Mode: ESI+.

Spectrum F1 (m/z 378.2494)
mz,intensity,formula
59.0494,100,C3H7O+
125.0960,13,C8H13O+
99.0440,12,C5H7O2+
83.0490,11,C5H7O+
95.0855,10,C7H11+
101.0597,9,C5H9O2+
343.2117,9,C18H31O6+ loss of H2O + NH3
109.0647,9,C7H9O+
107.0855,9,C8H11+
187.1479,8,C14H19+ loss of C4H17NO7
145.1011,8,C11H13+
109.1012,7,C8H13+
71.0492,7,C4H7O+
133.1011,7,C10H13+
107.0491,7,C7H7O+
123.0804,7,C8H11O+
127.0752,7,C7H11O2+
93.0698,6,C7H9+
Likely formula C18H32O7 ([M+NH4]+, ion C18H36NO7+). Estimated probability 0.97. Elutes at 4.0 min.

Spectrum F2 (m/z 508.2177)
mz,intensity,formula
311.1275,100,C19H19O4+ loss of C6H15NO6
237.0908,32,C16H13O2+
293.1171,19,
275.1065,17,C19H15O2+
329.1379,12,C19H21O5+ loss of C6H13NO5
211.0752,11,C14H11O2+
312.1309,10,
225.0908,7,C15H13O2+
241.0858,7,C15H13O3+
249.0909,6,C17H13O2+
85.0284,5,C4H5O2+
265.1217,5,C18H17O2+
251.1064,3,
238.0942,3,
199.0754,2,
181.0495,2,
257.0961,2,
223.0755,2,
Likely formula C25H30O10 ([M+NH4]+, ion C25H34NO10+). Estimated probability 0.99. Elutes at 3.2 min.

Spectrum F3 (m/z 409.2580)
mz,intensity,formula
409.2585,100,C23H37O6+ (precursor)
99.0440,69,C5H7O2+
125.0960,67,C8H13O+
109.0647,58,C7H9O+
123.0803,51,C8H11O+
107.0854,47,C8H11+
85.0647,43,C5H9O+
391.2083,40,
149.0960,37,C10H13O+
95.0855,36,C7H11+
153.0907,35,C9H13O2+
165.0909,35,C10H13O2+
391.2489,33,C23H35O5+ loss of H2O
183.1015,33,C10H15O3+
95.0490,32,C6H7O+
97.0647,32,C6H9O+
93.0698,31,C7H9+
81.0698,31,C6H9+
Level 4: C23H37O6+. Elutes at 4.2 min.

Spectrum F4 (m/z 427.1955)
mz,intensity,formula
265.1432,100,C15H21O4+ loss of C6H10O5
247.1326,48,C15H19O3+ loss of C6H12O6
427.1960,42,C21H31O9+ (precursor)
85.0284,32,C4H5O2+
175.0750,30,C11H11O2+
345.0014,27,
203.1063,27,C13H15O2+
135.0802,22,C9H11O+
187.1113,22,C13H15O+
140.0682,19,
139.0392,19,C7H7O3+
201.1269,16,C14H17O+
159.1169,16,C12H15+
217.1217,16,C14H17O2+
161.0961,15,C11H13O+
229.1221,15,C15H17O2+ loss of C6H14O7
211.1111,14,C15H15O+
165.0907,14,C10H13O2+
Likely formula C21H30O9 ([M+H]+, ion C21H31O9+). Estimated probability 0.93. Elutes at 1.3 min.

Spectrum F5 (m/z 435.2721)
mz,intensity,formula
435.2740,100,C25H39O6+ (precursor)
125.0960,5,C8H13O+
417.2668,3,
99.0440,2,C5H7O2+
93.0698,2,C7H9+
109.0645,2,C7H9O+
123.0804,2,C8H11O+
107.0854,2,C8H11+
183.1017,2,C10H15O3+
167.0700,2,C9H11O3+
377.2305,2,
399.2519,2,C25H35O4+ loss of 2 H2O
81.0697,2,C6H9+
165.0908,2,C10H13O2+
135.0805,2,C9H11O+
111.0804,2,C7H11O+
95.0854,2,C7H11+
181.0494,1,C9H9O4+
Ion formula C25H39O6+; adduct and structure open. Estimated probability 0.99. Elutes at 5.3 min.

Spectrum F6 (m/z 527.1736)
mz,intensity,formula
527.1732,100,C22H32NaO13+ (precursor)
317.0840,35,C11H18NaO9+
233.0782,6,C11H14NaO4+
318.0878,3,
229.0683,2,C8H14NaO6+
395.1316,2,C17H24NaO9+ loss of C5H8O4
185.0419,1,C6H10NaO5+
140.0683,1,
177.0520,1,
169.0473,1,C6H10NaO4+
137.0596,1,
232.0708,1,
127.0368,1,C4H8NaO3+
173.0421,1,C5H10NaO5+
Level 3: related to the [M+Na]+ ion of 3-[4-(beta-D-Glucopyranosyloxy)-3,5-dimethoxyphenyl]-2-propen-1-yl beta-D-glucopyranoside, COc1cc(C=CCOC2OC(CO)C(O)C(O)C2O)cc(OC)c1OC1OC(CO)C(O)C(O)C1O, with -CH2O (-30.0106 Da). So [M+Na]+ of C22H32O13. Treat the relationship as a lead only. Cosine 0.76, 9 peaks. Elutes at 2.9 min.

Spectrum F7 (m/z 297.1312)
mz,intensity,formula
297.1310,100,C13H22NaO6+ (precursor)
239.1253,12,C11H20NaO4+ loss of C2H2O2
256.2635,9,
279.1206,8,C13H20NaO5+ loss of H2O
155.0315,7,C5H8NaO4+ loss of C8H14O2
103.0391,6,C4H7O3+ loss of C9H15NaO3
99.0441,6,C5H7O2+ loss of C8H15NaO4
89.0598,6,C4H9O2+
165.0893,5,C8H14NaO2+ loss of C5H8O4
109.0650,4,C7H9O+ loss of C6H13NaO5
223.0946,4,C10H16NaO4+ loss of C3H6O2
87.0442,4,C4H7O2+
95.0490,4,C6H7O+
257.0595,3,
95.0856,3,C7H11+
181.0838,3,C8H14NaO3+ loss of C5H8O3
81.0700,3,C6H9+
135.0801,3,C9H11O+ loss of C4H11NaO5
Ion formula C13H22NaO6+; adduct and structure open. Another ion of the same compound would help confirm this. Estimated probability 0.92. Elutes at 2.4 min.

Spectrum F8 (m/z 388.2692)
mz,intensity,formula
93.0699,100,C7H9+
125.0961,95,C8H13O+
97.1012,79,C7H13+
59.0494,71,C3H7O+
189.1121,62,C9H17O4+ loss of C11H21NO2
83.0855,37,C6H11+
55.0546,36,C4H7+
111.0804,34,C7H11O+
107.0855,32,C8H11+
81.0699,21,C6H9+
79.0542,19,C6H7+
91.0542,18,C7H7+
167.1066,16,C10H15O2+
67.0544,15,C5H7+
143.1066,15,C8H15O2+
85.0648,15,C5H9O+
190.1153,14,
126.0994,12,
Likely formula C20H34O6 ([M+NH4]+, ion C20H38NO6+). Estimated probability 0.81. Elutes at 5.7 min.

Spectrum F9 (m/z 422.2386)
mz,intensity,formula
387.2013,100,C19H31O8+ loss of H2O + NH3
123.0416,89,
213.1118,80,C11H17O4+
227.1275,74,C12H19O4+ loss of C7H17NO5
245.1381,57,C12H21O5+ loss of C7H15NO4
217.1067,51,C10H17O5+
231.1222,40,C11H19O5+ loss of C8H17NO4
125.0960,40,C8H13O+
175.0966,38,C8H15O4+
143.0703,33,C7H11O3+
189.1120,32,C9H17O4+
83.0855,27,C6H11+
111.0804,26,C7H11O+
99.0441,21,C5H7O2+
199.0962,19,C10H15O4+
97.1011,18,C7H13+
107.0854,18,C8H11+
123.0803,16,C8H11O+
Ion formula C19H36NO9+; adduct and structure open. Another ion of the same compound would help confirm this. Estimated probability 0.95. Elutes at 4.3 min.

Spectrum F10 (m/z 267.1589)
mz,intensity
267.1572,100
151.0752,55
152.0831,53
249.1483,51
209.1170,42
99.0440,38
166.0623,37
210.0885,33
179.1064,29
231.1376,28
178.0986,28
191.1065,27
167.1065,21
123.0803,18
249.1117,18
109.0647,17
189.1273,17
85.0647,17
No annotation. Elutes at 3.8 min.

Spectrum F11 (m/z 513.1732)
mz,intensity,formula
513.1727,100,C25H30NaO10+ (precursor)
181.0494,71,C9H9O4+
199.0600,5,C9H11O5+
137.0597,5,C8H9O2+
325.0916,4,C15H17O8+ loss of C10H13NaO2
182.0529,3,
343.1030,2,
155.0699,2,
170.0574,2,
81.0335,1,
171.0650,1,
265.0730,1,
109.0283,1,
140.0466,1,
261.0753,1,
85.0283,1,
123.0440,1,
139.0391,1,
Likely formula C25H30O10 ([M+Na]+, ion C25H30NaO10+). Another ion of the same compound would help confirm this. Estimated probability 0.91. Elutes at 3.2 min.

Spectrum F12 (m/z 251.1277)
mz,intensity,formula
173.0960,100,C12H13O+ loss of C2H6O3
215.1066,71,C14H15O2+ loss of 2 H2O
233.1171,54,C14H17O3+ loss of H2O
187.1117,47,C13H15O+ loss of CH2O2 + H2O
251.1263,35,C14H19O4+ (precursor)
99.0440,35,C5H7O2+ loss of C9H12O2
85.0647,30,C5H9O+ loss of C9H10O3
145.1011,29,C11H13+ loss of C3H6O4
233.1534,26,
133.1011,24,C10H13+ loss of C4H6O4
93.0698,24,C7H9+ loss of C7H10O4
191.1066,22,C12H15O2+ loss of C2H4O2
105.0698,21,C8H9+ loss of C6H10O4
107.0854,19,C8H11+ loss of C6H8O4
175.1117,19,C12H15O+ loss of C2H4O3
123.0804,19,C8H11O+ loss of C6H8O3
159.0804,18,C11H11O+ loss of C3H8O3
95.0854,17,C7H11+ loss of C7H8O4
Ion formula C14H19O4+; adduct and structure open. Estimated probability 1.00. Elutes at 4.1 min.

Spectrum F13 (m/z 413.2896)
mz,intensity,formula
125.0960,100,C8H13O+
127.1116,41,C8H15O+
99.0441,40,C5H7O2+
155.1066,36,C9H15O2+
107.0854,33,C8H11+
85.0648,32,C5H9O+
377.2695,32,C23H37O4+ loss of 2 H2O
123.0804,31,C8H11O+
109.0647,29,C7H9O+
359.2581,28,C23H35O3+ loss of 3 H2O
149.0961,28,C10H13O+
127.0754,25,C7H11O2+
71.0491,25,C4H7O+
93.0697,24,C7H9+
165.1273,24,C11H17O+
133.1011,23,C10H13+
95.0854,23,C7H11+
165.0910,22,C10H13O2+
Ion formula probably C23H41O6+. Estimated probability 0.64. Elutes at 3.9 min.

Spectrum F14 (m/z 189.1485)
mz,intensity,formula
97.1011,100,C7H13+ loss of C3H8O3
125.0960,94,C8H13O+ loss of C2H8O2
83.0854,37,C6H11+ loss of C4H10O3
55.0545,30,C4H7+ loss of C6H14O3
149.0232,25,
107.0854,23,C8H11+ loss of C2H10O3
143.1065,16,C8H15O2+ loss of C2H6O
81.0698,10,C6H9+ loss of C4H12O3
79.0542,10,C6H7+ loss of C4H14O3
69.0335,8,C4H5O+ loss of C6H16O2
67.0543,8,C5H7+ loss of C5H14O3
69.0699,6,C5H9+ loss of C5H12O3
166.0289,6,
147.1166,5,
171.1162,5,
126.0992,5,
98.1044,5,
131.0856,4,
Likely formula C10H20O3 ([M+H]+, ion C10H21O3+). Class: Fatty Acyls. Estimated probability 0.96. Elutes at 4.4 min.

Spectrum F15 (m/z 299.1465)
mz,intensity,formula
299.1459,100,C13H24NaO6+ (precursor)
89.0596,24,C4H9O2+
283.1749,16,
281.1353,14,C13H22NaO5+ loss of H2O
133.0858,13,C6H13O3+ loss of C7H11NaO3
251.1248,6,C12H20NaO4+ loss of CH4O2
177.1117,4,C8H17O4+ loss of C5H7NaO2
281.0267,4,
263.0909,3,
268.0702,3,
259.0654,3,
99.0439,3,C5H7O2+
87.0440,2,C4H7O2+
197.0816,2,C10H13O4+ loss of C3H11NaO2
253.1640,2,
281.1011,2,
235.0117,2,
241.1042,2,C10H18NaO5+ loss of C3H6O
Likely formula C13H24O6 ([M+Na]+, ion C13H24NaO6+). Estimated probability 0.90. Elutes at 1.7 min.

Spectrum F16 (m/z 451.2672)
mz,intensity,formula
451.2692,100,C25H39O7+ (precursor)
245.1378,15,C12H21O5+
125.0960,12,C8H13O+
227.1274,10,C12H19O4+
189.1127,8,C9H17O4+
107.0855,7,C8H11+
99.0440,7,C5H7O2+
433.2573,7,C25H37O6+ loss of H2O
97.1012,7,C7H13+
415.2339,5,
95.0855,5,C7H11+
351.2139,5,
165.0905,5,C10H13O2+
81.0699,5,C6H9+
109.0648,5,C7H9O+
93.0699,4,C7H9+
149.0960,4,C10H13O+
123.0805,4,C8H11O+
Ion formula C25H39O7+; adduct and structure open. Estimated probability 0.93. Elutes at 5.3 min.

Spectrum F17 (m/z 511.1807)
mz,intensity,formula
181.0495,100,C9H9O4+
219.1015,10,C13H15O3+
182.0528,5,
259.0963,4,C15H15O4+
199.0600,4,C9H11O5+
137.0596,4,
343.1020,3,
167.0700,3,
85.0284,3,
277.1072,3,
155.0703,3,
189.0911,2,
151.0751,2,
325.0917,2,
220.1049,2,
193.0854,2,
283.0812,2,
163.0754,2,
Likely formula C24H30O12 ([M+H]+, ion C24H31O12+). Estimated probability 0.95. Elutes at 3.4 min.

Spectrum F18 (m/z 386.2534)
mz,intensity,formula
211.1327,100,C12H19O3+ loss of C8H17NO3
99.0440,79,C5H7O2+
351.2160,64,C20H31O5+ loss of H2O + NH3
59.0494,59,C3H7O+
165.0909,53,C10H13O2+
153.0909,48,C9H13O2+
161.0959,44,C11H13O+
125.0960,38,C8H13O+
109.0648,36,C7H9O+
137.0960,33,C9H13O+
333.2053,30,C20H29O4+ loss of 2 H2O + NH3
193.1223,29,C12H17O2+ loss of C8H19NO4
183.1015,28,C10H15O3+
167.0700,28,C9H11O3+
95.0855,28,C7H11+
127.0753,28,C7H11O2+
123.0803,27,C8H11O+
107.0854,26,C8H11+
Ion formula C20H36NO6+; adduct and structure open. Estimated probability 0.98. Elutes at 4.1 min.

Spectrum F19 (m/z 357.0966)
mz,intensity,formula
205.0494,100,C11H9O4+ loss of C8H8O3
123.0440,46,C7H7O2+
217.0494,36,C12H9O4+ loss of C7H8O3
247.0596,24,C13H11O5+ loss of C6H6O2
357.0956,19,C19H17O7+ (precursor)
137.0596,18,C8H9O2+
99.0441,11,C5H7O2+
109.0647,9,C7H9O+
147.0439,9,C9H7O2+
165.0546,7,C9H9O3+ loss of C10H8O4
153.0908,6,
111.0804,6,C7H11O+
123.0803,6,C8H11O+
125.0961,6,
206.0527,6,
95.0490,6,C6H7O+
85.0646,6,C5H9O+
295.1898,6,
Likely formula C19H16O7 ([M+H]+, ion C19H17O7+). Estimated probability 0.98. Elutes at 3.6 min.

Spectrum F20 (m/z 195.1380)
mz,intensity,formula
99.0440,100,C5H7O2+ loss of C7H12
119.0854,68,C9H11+ loss of C3H8O2
137.0960,51,C9H13O+ loss of C3H6O
195.1376,44,C12H19O2+ (precursor)
135.1167,44,C10H15+ loss of C2H4O2
177.1272,38,C12H17O+ loss of H2O
95.0854,38,C7H11+ loss of C5H8O2
159.1167,33,C12H15+ loss of 2 H2O
101.0597,33,C5H9O2+ loss of C7H10
113.9636,32,
131.9741,27,
107.0854,26,C8H11+ loss of C4H8O2
89.0596,25,
93.0698,17,C7H9+ loss of C5H10O2
135.0804,16,C9H11O+ loss of C3H8O
121.1011,14,C9H13+ loss of C3H6O2
71.0491,13,C4H7O+ loss of C8H12O
149.1323,13,C11H17+ loss of CH2O2
Ion formula C12H19O2+; adduct and structure open. Estimated probability 1.00. Elutes at 3.4 min.

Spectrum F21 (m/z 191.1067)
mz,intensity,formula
161.0595,100,C10H9O2+ loss of C2H6
133.0648,67,C9H9O+ loss of C3H6O
135.0439,50,C8H7O2+ loss of C4H8
87.0440,47,C4H7O2+ loss of C8H8
105.0699,35,C8H9+ loss of C4H6O2
170.9729,30,
133.1012,23,C10H13+ loss of C2H2O2
91.0542,22,C7H7+ loss of C5H8O2
153.0545,22,
95.0490,22,C6H7O+ loss of C6H8O
58.0654,21,
147.0804,21,C10H11O+ loss of C2H4O
111.9683,20,
59.0494,20,C3H7O+ loss of C9H8O
129.9790,17,
119.0855,17,C9H11+ loss of C3H4O2
135.0804,17,C9H11O+ loss of C3H4O
107.9599,16,
Ion formula C12H15O2+; adduct and structure open. Estimated probability 0.95. Elutes at 0.6 min.

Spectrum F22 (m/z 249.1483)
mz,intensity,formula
249.1490,100,C15H21O3+ (precursor)
231.1382,75,C15H19O2+ loss of H2O
191.1066,63,C12H15O2+ loss of C3H6O
189.1273,49,C13H17O+ loss of C2H4O2
171.1167,47,C13H15+ loss of C2H6O3
145.1011,43,C11H13+ loss of C4H8O3
173.0960,43,C12H13O+ loss of C3H8O2
99.0441,40,C5H7O2+ loss of C10H14O
131.0854,38,C10H11+ loss of C5H10O3
109.0647,28,C7H9O+ loss of C8H12O2
149.0961,27,C10H13O+ loss of C5H8O2
161.0958,26,C11H13O+ loss of C4H8O2
213.1283,26,
95.0855,21,C7H11+ loss of C8H10O3
185.1323,21,C14H17+ loss of CH2O2 + H2O
189.0909,20,C12H13O2+ loss of C3H8O
123.0804,20,C8H11O+ loss of C7H10O2
135.0802,19,C9H11O+ loss of C6H10O2
Level 4: C15H21O3+. Elutes at 3.0 min.

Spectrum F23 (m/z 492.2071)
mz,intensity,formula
145.0858,100,C7H13O3+
127.0752,14,C7H11O2+
71.0491,10,C4H7O+
131.0702,7,C6H11O3+
191.0912,6,C8H15O5+
146.0891,4,
275.1123,4,
113.0596,4,
249.0755,2,
181.0495,2,
127.0390,2,
109.0284,2,
257.1015,2,
97.0283,2,
85.0647,2,
145.0497,2,
85.0283,2,
99.0440,2,
Likely formula C21H30O12 ([M+NH4]+, ion C21H34NO12+). Estimated probability 0.92. Elutes at 3.5 min.

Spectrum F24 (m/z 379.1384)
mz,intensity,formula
207.0650,100,C11H11O4+ loss of C8H12O4
181.0494,86,C9H9O4+ loss of C10H14O4
333.1329,20,C18H21O6+ loss of CH2O2
179.0702,18,C10H11O3+
167.0701,13,C9H11O3+
301.1070,11,C17H17O5+ loss of C2H6O3
208.0685,7,
273.1118,6,C16H17O4+ loss of C3H6O4
248.1391,6,
182.0529,6,
361.1262,5,
99.0440,5,C5H7O2+
241.0856,5,C15H13O3+ loss of C4H10O5
361.1633,4,
263.0527,4,
121.0647,4,
213.0912,3,
379.1369,3,C19H23O8+ (precursor)
Likely formula C19H22O8 ([M+H]+, ion C19H23O8+). Estimated probability 0.94. Elutes at 3.2 min.
Candidates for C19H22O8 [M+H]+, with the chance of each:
COc1cc(C(=O)C(CO)c2cc(OC)c(O)c(OC)c2)cc(OC)c1O, p=0.16
COc1cc(C(=O)C(CO)Oc2c(OC)cccc2OC)cc(OC)c1O, p=0.07
something else, p=0.77

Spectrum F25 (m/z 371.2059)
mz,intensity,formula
371.2063,100,C19H31O7+ (precursor)
81.0699,84,C6H9+
95.0855,75,C7H11+
125.0960,53,C8H13O+
189.1120,45,C9H17O4+ loss of C10H14O3
83.0855,41,C6H11+
97.1012,36,C7H13+
175.0967,33,C8H15O4+ loss of C11H16O3
111.0804,29,C7H11O+
167.0702,21,C9H11O3+
99.0440,21,C5H7O2+
107.0855,20,C8H11+
109.1011,19,C8H13+
67.0544,18,C5H7+
55.0545,17,C4H7+
227.1274,16,C12H19O4+ loss of C7H12O3
127.0752,14,C7H11O2+
93.0699,14,C7H9+
The ion is best explained as C19H31O7+. Elutes at 4.6 min.

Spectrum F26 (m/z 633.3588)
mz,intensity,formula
633.3613,100,C30H53N2O12+ (precursor)
227.1274,30,C12H19O4+
125.0961,22,C8H13O+
189.1122,16,C9H17O4+
213.1118,10,C11H17O4+
97.1011,10,C7H13+
107.0855,9,C8H11+
419.2415,9,
95.0855,9,C7H11+
99.0440,8,C5H7O2+
149.0960,8,C10H13O+
123.0803,8,C8H11O+
133.1010,8,C10H13+
83.0855,8,C6H11+
151.1115,7,C10H15O+
245.1377,7,C12H21O5+
249.1464,7,
93.0698,7,C7H9+
Ion formula C30H53N2O12+; adduct and structure open. Another ion of the same compound would help confirm this. Estimated probability 0.94. Elutes at 5.4 min.

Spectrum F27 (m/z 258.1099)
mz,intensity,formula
104.1069,100,C5H14NO+ loss of C3H7O5P
130.0498,63,C5H8NO3+ loss of C3H13O3P
258.1073,32,C8H21NO6P+ (precursor)
84.0443,31,C4H6NO+ loss of C4H15O5P
97.0284,20,C5H5O2+ loss of C3H16NO4P
99.0440,17,C5H7O2+ loss of C3H14NO4P
86.0964,8,C5H12N+ loss of C3H9O6P
186.9685,8,
146.9612,8,
124.9998,8,C2H6O4P+ loss of C6H15NO2
84.0807,8,C5H10N+ loss of C3H11O6P
234.9896,8,
216.9797,7,
128.9510,7,
85.0283,7,C4H5O2+ loss of C4H16NO4P
70.0651,6,C4H8N+ loss of C4H13O6P
184.0738,6,C5H15NO4P+ loss of C3H6O2
212.1281,6,
Ion formula C8H21NO6P+; adduct and structure open. Estimated probability 1.00. Elutes at 0.4 min.

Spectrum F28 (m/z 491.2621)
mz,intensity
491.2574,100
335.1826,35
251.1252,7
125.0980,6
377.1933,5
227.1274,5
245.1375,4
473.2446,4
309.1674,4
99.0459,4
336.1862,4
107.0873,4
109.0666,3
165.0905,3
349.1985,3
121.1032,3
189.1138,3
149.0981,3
Unknown. Elutes at 4.9 min.

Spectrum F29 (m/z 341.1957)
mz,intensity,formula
127.1117,100,C8H15O+
155.1065,100,C9H15O2+ loss of C9H14O4
137.0596,88,C8H9O2+
99.0440,62,C5H7O2+
135.0803,54,C9H11O+
153.0908,53,C9H13O2+ loss of C9H16O4
167.0704,52,C9H11O3+ loss of C9H18O3
107.0854,50,C8H11+
71.0492,44,C4H7O+
109.0647,44,C7H9O+
95.0854,40,C7H11+
95.0491,40,C6H7O+
111.0804,38,C7H11O+
93.0698,37,C7H9+
125.0959,37,C8H13O+
81.0698,37,C6H9+
123.0803,35,C8H11O+
109.1011,34,C8H13+
Ion formula C18H29O6+; adduct and structure open. Estimated probability 0.98. Elutes at 4.3 min.

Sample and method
Source given for the study: built environment
MS platform: Q Exactive
Material: wood surface swab
Surface location: conference_room_table
Method: C18 positive ESI Q Exactive Plus
Setting: research building
Extract: 50% ethanol
Data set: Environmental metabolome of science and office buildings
Tags: built environment
Repository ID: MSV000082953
